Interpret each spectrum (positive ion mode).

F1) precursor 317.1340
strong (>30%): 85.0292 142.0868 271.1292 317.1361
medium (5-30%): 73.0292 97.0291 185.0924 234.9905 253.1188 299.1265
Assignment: Ion formula C13H21N2O7+; adduct and structure open. Estimated probability 1.00. Observed at 3.3 min.
Fragment ions: m/z 73.0292 C3H5O2+; m/z 85.0292 C4H5O2+; m/z 97.0291 C5H5O2+; m/z 142.0868 C7H12NO2+; m/z 185.0924 C8H13N2O3+; m/z 253.1188 C12H17N2O4+; m/z 271.1292 C12H19N2O5+; m/z 317.1361 C13H21N2O7+ precursor

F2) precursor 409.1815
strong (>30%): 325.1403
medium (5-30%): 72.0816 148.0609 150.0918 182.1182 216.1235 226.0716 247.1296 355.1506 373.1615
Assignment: C16H29N2O10+; most likely C16H28N2O10 as [M+H]+. No structure assigned. Estimated probability 0.96. Observed at 3.3 min.
Fragment ions: m/z 72.0816 C4H10N+; m/z 148.0609 C5H10NO4+; m/z 150.0918 C9H12NO+; m/z 182.1182 C10H16NO2+; m/z 216.1235 C10H18NO4+; m/z 247.1296 C10H19N2O5+; m/z 325.1403 C15H21N2O6+; m/z 355.1506 C16H23N2O7+; m/z 373.1615 C16H25N2O8+
Ranked candidates for C16H28N2O10 [M+H]+: N-(1-deoxyfructos-1-yl)-valyl-glutamate, CC(C)C(NCC1(O)OCC(O)C(O)C1O)C(=O)NC(CCC(=O)O)C(=O)O 11%; N-(1-deoxyfructos-1-yl)-isoleucyl-aspartate, CCC(C)C(NCC1(O)OCC(O)C(O)C1O)C(=O)NC(CC(=O)O)C(=O)O 3%; CC(C)C(NCC(=O)C(O)C(O)C(O)CO)C(=O)NC(CCC(=O)O)C(=O)O (in silico) 3%; none of these 83%

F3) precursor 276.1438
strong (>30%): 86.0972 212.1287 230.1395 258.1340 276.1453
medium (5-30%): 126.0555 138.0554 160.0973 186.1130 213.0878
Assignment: Ion formula C12H22NO6+; adduct and structure open. Estimated probability 1.00. Observed at 3.3 min.
Fragment ions: m/z 86.0972 C5H12N+; m/z 126.0555 C6H8NO2+; m/z 138.0554 C7H8NO2+; m/z 160.0973 C7H14NO3+; m/z 186.1130 C9H16NO3+; m/z 212.1287 C11H18NO3+; m/z 230.1395 C11H20NO4+; m/z 258.1340 C12H20NO5+; m/z 276.1453 C12H22NO6+ precursor

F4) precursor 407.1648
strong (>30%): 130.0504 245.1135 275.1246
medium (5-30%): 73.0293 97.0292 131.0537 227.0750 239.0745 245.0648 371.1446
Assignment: C16H27N2O10+; most likely C16H26N2O10 as [M+H]+. No structure assigned. Estimated probability 0.95. Observed at 3.3 min.
Fragment ions: m/z 73.0293 C3H5O2+; m/z 97.0292 C5H5O2+; m/z 130.0504 C5H8NO3+; m/z 245.1135 C10H17N2O5+; m/z 275.1246 C11H19N2O6+

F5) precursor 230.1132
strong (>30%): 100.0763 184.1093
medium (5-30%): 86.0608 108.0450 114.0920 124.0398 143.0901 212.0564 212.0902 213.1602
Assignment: Ion formula C9H16N3O4+; adduct and structure open. Estimated probability 0.96. Observed at 3.4 min.
Fragment ions: m/z 86.0608 C4H8NO+; m/z 100.0763 C5H10NO+; m/z 108.0450 C6H6NO+; m/z 114.0920 C6H12NO+; m/z 124.0398 C6H6NO2+; m/z 184.1093 C8H14N3O2+

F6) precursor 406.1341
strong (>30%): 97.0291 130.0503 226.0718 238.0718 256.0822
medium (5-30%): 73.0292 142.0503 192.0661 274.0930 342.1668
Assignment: Ion formula C16H24NO11+; adduct and structure open. Estimated probability 0.95. Observed at 3.4 min.
Fragment ions: m/z 73.0292 C3H5O2+; m/z 97.0291 C5H5O2+; m/z 130.0503 C5H8NO3+; m/z 142.0503 C6H8NO3+; m/z 192.0661 C10H10NO3+; m/z 226.0718 C10H12NO5+; m/z 238.0718 C11H12NO5+; m/z 256.0822 C11H14NO6+; m/z 274.0930 C11H16NO7+

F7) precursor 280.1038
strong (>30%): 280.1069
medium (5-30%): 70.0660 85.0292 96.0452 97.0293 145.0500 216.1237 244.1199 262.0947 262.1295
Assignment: Precursor ion composition C11H14N5O4+; no structure assigned. Observed at 3.4 min.
Fragment ions: m/z 70.0660 C4H8N+; m/z 85.0292 C4H5O2+; m/z 96.0452 C5H6NO+; m/z 97.0293 C5H5O2+; m/z 145.0500 C6H9O4+; m/z 262.0947 C11H12N5O3+; m/z 280.1069 C11H14N5O4+ precursor

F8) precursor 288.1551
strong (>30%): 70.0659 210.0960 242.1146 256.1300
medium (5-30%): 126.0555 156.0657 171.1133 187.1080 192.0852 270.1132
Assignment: C12H22N3O5+; most likely C12H21N3O5 as [M+H]+. No structure assigned. Estimated probability 0.99. Observed at 3.4 min.
Fragment ions: m/z 70.0659 C4H8N+; m/z 126.0555 C6H8NO2+; m/z 156.0657 C7H10NO3+; m/z 171.1133 C8H15N2O2+; m/z 187.1080 C8H15N2O3+; m/z 242.1146 C10H16N3O4+; m/z 256.1300 C11H18N3O4+

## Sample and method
Source given for the study: cereal vinegar sediment (food)
Mass spectrometer: Q Exactive HF-X
Sample: extract: 80% methanol; method: positive mode, HSS T3, Q Exactive HF-X; material: cereal vinegar sediment
Title: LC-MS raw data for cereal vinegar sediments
Keywords: cereal vinegar sediment, LC-MS
